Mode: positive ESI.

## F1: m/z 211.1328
55.0547 18 C4H7+ loss of C8H12O3
57.0339 5 C3H5O+ loss of C9H14O2
67.0545 18 C5H7+ loss of C7H12O3
69.0338 7 C4H5O+ loss of C8H14O2
69.0702 8 C5H9+ loss of C7H10O3
71.0494 4 C4H7O+ loss of C8H12O2
79.0544 21 C6H7+ loss of C6H12O3
81.0336 100 C5H5O+ loss of C7H14O2
81.0700 25 C6H9+ loss of C6H10O3
83.0492 37 C5H7O+ loss of C7H12O2
83.0856 43 C6H11+ loss of C6H8O3
91.0542 24 C7H7+ loss of C5H12O3
93.0698 14 C7H9+ loss of C5H10O3
95.0491 39 C6H7O+ loss of C6H12O2
95.0855 9 C7H11+ loss of C5H8O3
97.0284 4 C5H5O2+ loss of C7H14O
97.0647 5 C6H9O+ loss of C6H10O2
97.1011 9 C7H13+ loss of C5H6O3
105.0698 20 C8H9+ loss of C4H10O3
107.0490 8 C7H7O+ loss of C5H12O2
107.0855 8 C8H11+ loss of C4H8O3
109.0647 6 C7H9O+ loss of C5H10O2
111.0804 14 C7H11O+ loss of C5H8O2
119.0855 19 C9H11+ loss of C3H8O3
121.1010 9
129.0697 14 C10H9+ loss of C2H10O3
131.0854 14 C10H11+ loss of C2H8O3
133.1011 14
147.0803 4 C10H11O+ loss of C2H8O2
147.1167 19 C11H15+ loss of CH2O2 + H2O
149.0960 10 C10H13O+ loss of C2H6O2
157.1011 22 C12H13+ loss of 3 H2O
165.1274 4 C11H17O+ loss of CH2O2
175.1116 21 C12H15O+ loss of 2 H2O
193.1222 42 C12H17O2+ loss of H2O
211.1325 17 C12H19O3+ (precursor)
Interpretation: Composition C12H19O3+; not identified further. Estimated probability 1.00. RT = 4.7 min

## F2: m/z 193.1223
55.0547 6 C4H7+ loss of C8H10O2
67.0545 14 C5H7+ loss of C7H10O2
79.0544 15 C6H7+ loss of C6H10O2
81.0336 100 C5H5O+ loss of C7H12O
81.0699 13 C6H9+ loss of C6H8O2
83.0492 4 C5H7O+ loss of C7H10O
83.0856 17 C6H11+ loss of C6H6O2
91.0542 18 C7H7+ loss of C5H10O2
93.0698 12 C7H9+ loss of C5H8O2
95.0491 46 C6H7O+ loss of C6H10O
105.0698 17 C8H9+ loss of C4H8O2
107.0490 10 C7H7O+ loss of C5H10O
109.0647 4 C7H9O+ loss of C5H8O
119.0854 12 C9H11+ loss of C3H6O2
121.1010 5
129.0697 11 C10H9+ loss of C2H8O2
131.0854 10 C10H11+ loss of C2H6O2
133.0647 9 C9H9O+ loss of C3H8O
133.1010 16
147.0803 6 C10H11O+ loss of C2H6O
147.1167 10 C11H15+ loss of CH2O2
149.0960 6 C10H13O+ loss of C2H4O
157.1011 11 C12H13+ loss of 2 H2O
175.1116 13 C12H15O+ loss of H2O
193.1220 29 C12H17O2+ (precursor)
Interpretation: Composition C12H17O2+; not identified further. Estimated probability 1.00. RT = 4.7 min

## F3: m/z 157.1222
55.0183 5 C3H3O+ loss of C6H14O
55.0547 47 C4H7+ loss of C5H10O2
57.0339 8 C3H5O+ loss of C6H12O
57.0703 8 C4H9+ loss of C5H8O2
67.0545 13 C5H7+ loss of C4H10O2
69.0338 5 C4H5O+ loss of C5H12O
69.0702 100 C5H9+ loss of C4H8O2
71.0494 5 C4H7O+ loss of C5H10O
71.0858 17 C5H11+ loss of C4H6O2
73.0649 5 C4H9O+ loss of C5H8O
79.0544 26 C6H7+ loss of C3H10O2
81.0700 21 C6H9+ loss of C3H8O2
83.0492 61 C5H7O+ loss of C4H10O
83.0856 6 C6H11+ loss of C3H6O2
87.0441 5 C4H7O2+ loss of C5H10
93.0699 46 C7H9+ loss of C2H8O2
95.0855 27 C7H11+ loss of C2H6O2
97.0648 27 C6H9O+ loss of C3H8O
97.1011 40 C7H13+ loss of C2H4O2
99.0804 7 C6H11O+ loss of C3H6O
111.1167 4 C8H15+ loss of CH2O2
121.1011 23
129.0697 11
139.1116 48 C9H15O+ loss of H2O
142.0777 8
157.1220 28 C9H17O2+ (precursor)
Interpretation: Likely formula C9H16O2 ([M+H]+, ion C9H17O2+). Estimated probability 0.94. RT = 4.7 min.
Structure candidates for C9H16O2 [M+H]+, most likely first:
  Hept-trans-2-en-1-yl acetate, CCCCC=CCOC(C)=O: 7%
  hex-2-en-1-yl propanoate, CCCC=CCOC(=O)CC: 6%
  Delta-nonalactone, CCCCC1CCCC(=O)O1: 4%
  Allyl hexanoate, C=CCOC(=O)CCCCC: 3%
  not listed: 80%

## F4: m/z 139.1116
55.0183 5 C3H3O+ loss of C6H12
55.0547 25 C4H7+ loss of C5H8O
57.0339 9 C3H5O+ loss of C6H10
67.0545 13 C5H7+ loss of C4H8O
69.0337 7 C4H5O+ loss of C5H10
69.0701 21 C5H9+ loss of C4H6O
71.0494 7 C4H7O+ loss of C5H8
71.0858 4 C5H11+ loss of C4H4O
79.0543 29 C6H7+ loss of C3H8O
81.0700 13 C6H9+ loss of C3H6O
83.0492 100 C5H7O+ loss of C4H8
93.0698 35 C7H9+ loss of C2H6O
95.0854 21 C7H11+ loss of C2H4O
97.0647 34 C6H9O+ loss of C3H6
121.1010 15
139.1116 73 C9H15O+ (precursor)
Interpretation: Composition C9H15O+; not identified further. Estimated probability 1.00. RT = 4.7 min

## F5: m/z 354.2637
55.0547 6 C4H7+
60.0448 6 C2H6NO+
60.0561 5
67.0545 12 C5H7+
69.0338 6 C4H5O+
69.0700 5 C5H9+
71.0858 9 C5H11+
79.0543 8 C6H7+
81.0700 12 C6H9+
83.0856 6 C6H11+
93.0699 13 C7H9+
95.0854 10 C7H11+
97.1011 8 C7H13+
99.0803 9 C6H11O+
105.0697 6 C8H9+
107.0854 8 C8H11+
109.1012 8 C8H13+
119.0856 6 C9H11+
121.1011 7
125.0960 8 C8H13O+
130.0499 6 C5H8NO3+
133.1014 5
135.1166 8
140.1432 6 C9H18N+
147.1167 5 C11H15+
151.1116 9 C10H15O+
161.1324 6 C12H17+ loss of C8H19NO4
259.2055 11 C18H27O+ loss of C2H9NO3
276.2320 25 C18H30NO+ loss of C2H6O3
277.2161 24 C18H29O2+ loss of C2H7NO2
292.2278 8 C18H30NO2+ loss of C2H6O2
293.2108 11 C18H29O3+ loss of C2H7NO
294.2426 100 C18H32NO2+ loss of C2H4O2
295.2251 6
336.2527 10 C20H34NO3+ loss of H2O
354.2652 19 C20H36NO4+ (precursor)
Interpretation: Composition C20H36NO4+; not identified further. Estimated probability 1.00. RT = 4.7 min

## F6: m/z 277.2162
55.0547 6 C4H7+
67.0545 18 C5H7+
69.0701 10 C5H9+
79.0543 17 C6H7+ loss of C12H22O2
81.0700 26 C6H9+ loss of C12H20O2
83.0857 6 C6H11+ loss of C12H18O2
91.0542 8 C7H7+ loss of C11H22O2
93.0698 38 C7H9+ loss of C11H20O2
95.0854 24 C7H11+ loss of C11H18O2
105.0698 11 C8H9+ loss of C10H20O2
107.0855 29 C8H11+ loss of C10H18O2
109.1011 14 C8H13+ loss of C10H16O2
119.0855 15 C9H11+ loss of C9H18O2
121.1011 29
123.1167 7 C9H15+ loss of C9H14O2
131.0854 6 C10H11+ loss of C8H18O2
133.1011 15
135.1167 34
145.1010 5 C11H13+ loss of C7H16O2
147.1167 15 C11H15+ loss of C7H14O2
149.0959 6 C10H13O+ loss of C8H16O
149.1324 20 C11H17+ loss of C7H12O2
161.0959 5 C11H13O+ loss of C7H16O
161.1325 9 C12H17+ loss of C6H12O2
163.1479 8 C12H19+ loss of C6H10O2
171.1166 6
175.1117 5 C12H15O+ loss of C6H14O
175.1482 9 C13H19+ loss of C5H10O2
185.1319 4
189.1275 4 C13H17O+ loss of C5H12O
207.1379 6 C13H19O2+ loss of C5H10
217.1950 7 C16H25+ loss of C2H4O2
221.1535 7 C14H21O2+ loss of C4H8
241.1951 8 C18H25+ loss of 2 H2O
259.2057 11 C18H27O+ loss of H2O
277.2159 100 C18H29O2+ (precursor)
Interpretation: Composition C18H29O2+; not identified further. Estimated probability 1.00. Co-elutes with F5, which gives this ion as a fragment: possibly formed in the source. RT = 4.7 min

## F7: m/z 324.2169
55.0547 13 C4H7+
67.0546 16 C5H7+
69.0701 5 C5H9+
71.0857 4 C5H11+
79.0544 12 C6H7+
80.0496 66 C5H6N+
81.0699 12 C6H9+
83.0856 17 C6H11+
93.0699 9 C7H9+
95.0855 4 C7H11+
97.1011 50 C7H13+
106.0650 6 C7H8N+
107.0854 22 C8H11+
109.1012 7 C8H13+
111.0801 4 C7H11O+
120.0808 7 C8H10N+
122.0599 4 C7H8NO+
125.0960 55 C8H13O+ loss of C10H17NO3
128.1068 9 C7H14NO+ loss of C11H16O3
134.0963 10 C9H12N+ loss of C9H18O4
135.0804 10 C9H11O+ loss of C9H19NO3
136.1120 58 C9H14N+ loss of C9H16O4
153.0909 8 C9H13O2+ loss of C9H17NO2
154.1224 6 C9H16NO+ loss of C9H14O3
162.0912 34 C10H12NO+ loss of C8H18O3
171.1014 7 C9H15O3+ loss of C9H15NO
186.1274 4
189.1119 30 C9H17O4+ loss of C9H13N
192.1381 4 C12H18NO+ loss of C6H12O3
204.1382 47 C13H18NO+ loss of C5H12O3
250.1437 40 C14H20NO3+ loss of C4H10O
260.1997 6
270.1848 5 C18H24NO+ loss of 3 H2O
288.1955 100 C18H26NO2+ loss of 2 H2O
306.2034 46
324.2152 41 C18H30NO4+ (precursor)
Interpretation: Composition C18H30NO4+; not identified further. Estimated probability 1.00. RT = 4.7 min

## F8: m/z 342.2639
55.0547 10 C4H7+
58.0656 12 C3H8N+
67.0546 12 C5H7+
70.0290 9 C3H4NO+
71.0858 53 C5H11+
79.0543 8 C6H7+
81.0700 15 C6H9+
83.0856 15 C6H11+
93.0698 10 C7H9+
97.1012 22 C7H13+
99.0804 90 C6H11O+
100.1120 100 C6H14N+
107.0855 16 C8H11+
109.1012 19 C8H13+
116.1069 20 C6H14NO+
125.0960 32 C8H13O+
135.0801 10 C9H11O+
139.1116 20 C9H15O+
140.1433 13 C9H18N+
142.1226 91 C8H16NO+
153.0908 9 C9H13O2+ loss of C10H23NO2
155.1064 10 C9H15O2+ loss of C10H21NO2
156.1384 15 C9H18NO+ loss of C10H18O3
156.1747 27 C10H22N+ loss of C9H14O4
173.1173 24 C9H17O3+ loss of C10H19NO
184.1330 10 C10H18NO2+ loss of C9H18O2
193.1221 19
196.1330 47 C11H18NO2+ loss of C8H18O2
203.1275 14 C10H19O4+ loss of C9H17N
225.1488 11 C13H21O3+ loss of C6H15NO
226.1800 13 C13H24NO2+ loss of C6H12O2
228.1593 34 C12H22NO3+ loss of C7H14O
282.2059 8 C16H28NO3+ loss of C3H8O
293.2108 8 C18H29O3+ loss of CH7NO
324.2163 19
324.2537 14 C19H34NO3+ loss of H2O
Interpretation: Composition C19H36NO4+; not identified further. Estimated probability 0.95. RT = 4.7 min

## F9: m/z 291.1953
67.0546 18 C5H7+
71.0858 9
79.0543 12 C6H7+
81.0700 19 C6H9+
91.0542 11 C7H7+
93.0699 16 C7H9+ loss of C11H18O3
95.0491 9 C6H7O+ loss of C12H20O2
95.0855 16 C7H11+ loss of C11H16O3
105.0698 12 C8H9+ loss of C10H18O3
107.0491 9 C7H7O+ loss of C11H20O2
107.0855 17 C8H11+ loss of C10H16O3
109.0648 8 C7H9O+ loss of C11H18O2
109.1012 12 C8H13+ loss of C10H14O3
119.0855 16 C9H11+ loss of C9H16O3
121.1011 11
123.0803 10 C8H11O+ loss of C10H16O2
131.0855 13 C10H11+ loss of C8H16O3
133.1011 12
135.0804 12 C9H11O+ loss of C9H16O2
137.0961 9 C9H13O+ loss of C9H14O2
145.0283 26
145.1011 17 C11H13+ loss of C7H14O3
147.0803 13 C10H11O+ loss of C8H16O2
149.0961 17 C10H13O+ loss of C8H14O2
157.1011 9 C12H13+ loss of C6H14O3
161.0961 11 C11H13O+ loss of C7H14O2
163.1116 9 C11H15O+ loss of C7H12O2
165.0907 18
171.1168 8 C13H15+ loss of C5H12O3
175.1116 12
177.0546 75
193.1221 11
245.1892 15 C17H25O+ loss of CH2O2
255.1745 9 C18H23O+ loss of 2 H2O
273.1842 49 C18H25O2+ loss of H2O
291.1943 100 C18H27O3+ (precursor)
Interpretation: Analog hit: FA 18:2;O3 | [M+H-2H2O]+ | delta -2.0157 | -H2. Ion formula C18H27O3+. Treat the relationship as a lead only. RT = 4.7 min

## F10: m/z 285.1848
121.0647 100 C8H9O+ loss of C11H16O
133.1010 6
135.0803 5 C9H11O+ loss of C10H14O
147.0804 4 C10H11O+ loss of C9H14O
147.1167 12 C11H15+ loss of C8H10O2
151.1117 20 C10H15O+ loss of C9H10O
267.1742 8 C19H23O+ loss of H2O
285.1848 25 C19H25O2+ (precursor)
Interpretation: Neutral formula C19H24O2 ([M+H]+); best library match Androsta-1,4-Dien-3,17-Dione, SMILES CC12C=CC(=O)C=C1CCC1C2CCC2(C)C(=O)CCC12. RT = 4.8 min

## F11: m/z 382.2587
60.0812 26 C3H10N+
67.0545 8 C5H7+
79.0543 6 C6H7+
81.0699 11 C6H9+
85.0284 65 C4H5O2+
91.0541 9 C7H7+
93.0698 9 C7H9+
95.0854 15 C7H11+
105.0698 9 C8H9+
109.1011 5 C8H13+
119.0854 13 C9H11+
133.1010 5
135.1166 9
144.1017 9 C7H14NO2+
161.1323 25 C12H17+
173.0443 4 C7H9O5+
232.1178 100 C10H18NO5+ loss of C11H18
382.2583 79 C21H36NO5+ (precursor)
Interpretation: CAR 14:3;O, C21H35NO5, [M+H]+; acylcarnitine by its class-specific fragments. Only the carbons, unsaturation and extra oxygens of the chain are known. RT = 4.8 min

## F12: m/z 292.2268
55.0547 2 C4H7+
57.0703 2 C4H9+
67.0545 4 C5H7+
69.0701 2 C5H9+
71.0858 3 C5H11+
79.0543 2 C6H7+
81.0700 5 C6H9+
83.0855 2 C6H11+
85.0648 2 C5H9O+
91.0542 2 C7H7+
93.0698 3 C7H9+ loss of C11H21NO2
94.0651 6 C6H8N+ loss of C12H22O2
95.0491 4 C6H7O+ loss of C12H23NO
95.0854 4 C7H11+ loss of C11H19NO2
99.0803 3 C6H11O+ loss of C12H19NO
107.0855 2 C8H11+ loss of C10H19NO2
109.0645 2 C7H9O+ loss of C11H21NO
109.1012 3 C8H13+ loss of C10H17NO2
111.0803 2 C7H11O+ loss of C11H19NO
119.0852 2 C9H11+ loss of C9H19NO2
131.0856 2 C10H11+ loss of C8H19NO2
133.1008 2
137.0957 2 C9H13O+ loss of C9H17NO
149.0961 2 C10H13O+ loss of C8H17NO
151.1116 12 C10H15O+ loss of C8H15NO
163.1117 2 C11H15O+ loss of C7H15NO
166.1589 3 C11H20N+ loss of C7H10O2
177.0545 2
177.1270 2 C12H17O+ loss of C6H13NO
178.0578 4
178.1588 22 C12H20N+ loss of C6H10O2
246.2213 10 C17H28N+ loss of CH2O2
274.1833 4
274.2157 19 C18H28NO+ loss of H2O
275.2003 3 C18H27O2+ loss of NH3
292.2266 100 C18H30NO2+ (precursor)
Interpretation: Composition C18H30NO2+; not identified further. Estimated probability 0.96. RT = 4.8 min

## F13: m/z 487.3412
69.0337 3 C4H5O+
81.0700 3 C6H9+
93.0700 4 C7H9+
95.0855 7 C7H11+
97.0646 3 C6H9O+
97.1012 7 C7H13+
105.0698 4 C8H9+
107.0853 8 C8H11+
109.1010 5 C8H13+
119.0854 8 C9H11+
121.0647 5 C8H9O+
121.1010 13
125.0960 13 C8H13O+
127.1115 3 C8H15O+
133.1011 5
135.0803 4 C9H11O+
135.1167 5
137.0959 7 C9H13O+
143.1064 4 C8H15O2+
147.0437 4 C9H7O2+
147.1166 7 C11H15+
149.1325 4 C11H17+
159.1167 8 C12H15+
161.1322 14 C12H17+
171.1169 3 C13H15+
173.1323 6 C13H17+
187.1475 3 C14H19+
189.1272 12 C13H17O+
201.1272 8 C14H17O+
219.1377 15 C14H19O2+
277.1794 4 C17H25O3+
367.2620 3 C25H35O2+ loss of C5H12O3
433.3095 4 C30H41O2+ loss of 3 H2O
451.3204 6 C30H43O3+ loss of 2 H2O
469.3305 6 C30H45O4+ loss of H2O
487.3416 100 C30H47O5+ (precursor)
Interpretation: Composition C30H47O5+; not identified further. Class: Prenol lipids. Estimated probability 1.00. RT = 4.8 min

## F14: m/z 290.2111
159.1041 2
177.0545 2
244.2058 46 C17H26N+ loss of CH2O2
272.2006 46 C18H26NO+ loss of H2O
290.2112 100 C18H28NO2+ (precursor)
Interpretation: Likely formula C18H27NO2 ([M+H]+, ion C18H28NO2+). Estimated probability 0.87. RT = 4.8 min

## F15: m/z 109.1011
55.0547 6 C4H7+ loss of C4H6
67.0545 100 C5H7+ loss of C3H6
69.0701 4 C5H9+ loss of C3H4
79.0543 5 C6H7+ loss of C2H6
81.0699 30 C6H9+ loss of C2H4
109.1011 91 C8H13+ (precursor)
Interpretation: Composition C8H13+; not identified further. Possibly formed in the source. Estimated probability 1.00. RT = 4.8 min

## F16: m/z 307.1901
55.0547 12 C4H7+
67.0546 15 C5H7+
69.0701 18 C5H9+
71.0857 15 C5H11+
79.0543 15 C6H7+
81.0700 20 C6H9+
83.0857 18 C6H11+
91.0543 11 C7H7+
93.0699 14 C7H9+
95.0491 12 C6H7O+
95.0855 23 C7H11+
99.0803 17 C6H11O+
105.0698 12 C8H9+
107.0854 16 C8H11+
109.0646 9 C7H9O+ loss of C11H18O3
109.1012 9 C8H13+ loss of C10H14O4
119.0855 12 C9H11+ loss of C9H16O4
121.0648 13 C8H9O+ loss of C10H18O3
123.0805 10 C8H11O+ loss of C10H16O3
125.0232 10 C6H5O3+ loss of C12H22O
131.0854 13 C10H11+ loss of C8H16O4
133.1014 10
135.0805 10 C9H11O+ loss of C9H16O3
137.0961 12 C9H13O+ loss of C9H14O3
145.1009 12 C11H13+ loss of C7H14O4
147.0439 19 C9H7O2+ loss of C9H20O2
149.0961 12 C10H13O+ loss of C8H14O3
151.1117 35 C10H15O+ loss of C8H12O3
163.1116 16 C11H15O+ loss of C7H12O3
179.1066 61 C11H15O2+ loss of C7H12O2
191.1061 12 C12H15O2+ loss of C6H12O2
193.1222 100 C12H17O2+ loss of C6H10O2
195.1012 10 C11H15O3+ loss of C7H12O
271.1689 10 C18H23O2+ loss of 2 H2O
289.1739 42
307.1902 70 C18H27O4+ (precursor)
Interpretation: Composition C18H27O4+; not identified further. Estimated probability 0.97. RT = 4.8 min

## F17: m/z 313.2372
55.0547 13 C4H7+
67.0546 35 C5H7+
69.0702 17 C5H9+
71.0494 11
71.0858 40 C5H11+
79.0544 17 C6H7+
81.0700 34 C6H9+
83.0492 11 C5H7O+
83.0856 22 C6H11+
93.0698 29 C7H9+
95.0854 28 C7H11+
97.0647 10 C6H9O+
97.1012 33 C7H13+
99.0804 46 C6H11O+
107.0854 31 C8H11+
109.1011 36 C8H13+
111.0803 12 C7H11O+
119.0854 17 C9H11+ loss of C9H22O4
121.1011 20
125.0960 35 C8H13O+ loss of C10H20O3
127.1117 15 C8H15O+ loss of C10H18O3
133.1011 16
135.1167 27
141.1273 94
145.1010 12 C11H13+ loss of C7H20O4
147.1167 11 C11H15+ loss of C7H18O4
151.1116 13 C10H15O+ loss of C8H18O3
153.1273 15 C10H17O+ loss of C8H16O3
161.1324 15 C12H17+ loss of C6H16O4
163.1116 20 C11H15O+ loss of C7H18O3
169.1222 36
179.1429 10 C12H19O+ loss of C6H14O3
189.1119 31
259.2056 14 C18H27O+ loss of 3 H2O
277.2161 84 C18H29O2+ loss of 2 H2O
295.2265 100 C18H31O3+ loss of H2O
Interpretation: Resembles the [M+H-H2O]+ spectrum of FA 18:2;O3 (m/z 311.2217); the precursor differs by +H2. That gives C18H33O4+. The formula is firmer than the structure. RT = 4.8 min

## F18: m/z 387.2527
70.0654 9
81.0699 12 C6H9+
93.0698 11 C7H9+
95.0855 13 C7H11+
97.1011 6 C7H13+
99.0441 7 C5H7O2+
105.0333 6 C7H5O+
105.0700 7 C8H9+
107.0858 11 C8H11+
109.1012 7 C8H13+
119.0856 11 C9H11+
121.1007 8
125.0959 8 C8H13O+
126.0219 8
131.0491 11 C9H7O+
131.0858 7 C10H11+
133.1013 16
145.1011 10 C11H13+
147.0581 7
147.1166 11 C11H15+
157.1013 17 C12H13+
159.1169 16 C12H15+
161.0961 10 C11H13O+
163.1118 7 C11H15O+
165.0691 24 C13H9+
173.1333 6 C13H17+
175.1117 25 C12H15O+
177.1275 10 C12H17O+
193.1228 6 C12H17O2+ loss of C12H18O2
209.1329 6 C16H17+ loss of C8H18O4
230.1390 7
231.1419 11
315.2116 6 C24H27+ loss of H8O4
333.2214 23 C24H29O+ loss of 3 H2O
351.2321 70 C24H31O2+ loss of 2 H2O
369.2423 100 C24H33O3+ loss of H2O
Interpretation: Likely formula C24H34O4 ([M+H]+, ion C24H35O4+). Class: Steroids and steroid derivatives. Estimated probability 0.82. RT = 4.8 min

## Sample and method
Source given for the study: environmental samples
Instrument: Q Exactive
Method: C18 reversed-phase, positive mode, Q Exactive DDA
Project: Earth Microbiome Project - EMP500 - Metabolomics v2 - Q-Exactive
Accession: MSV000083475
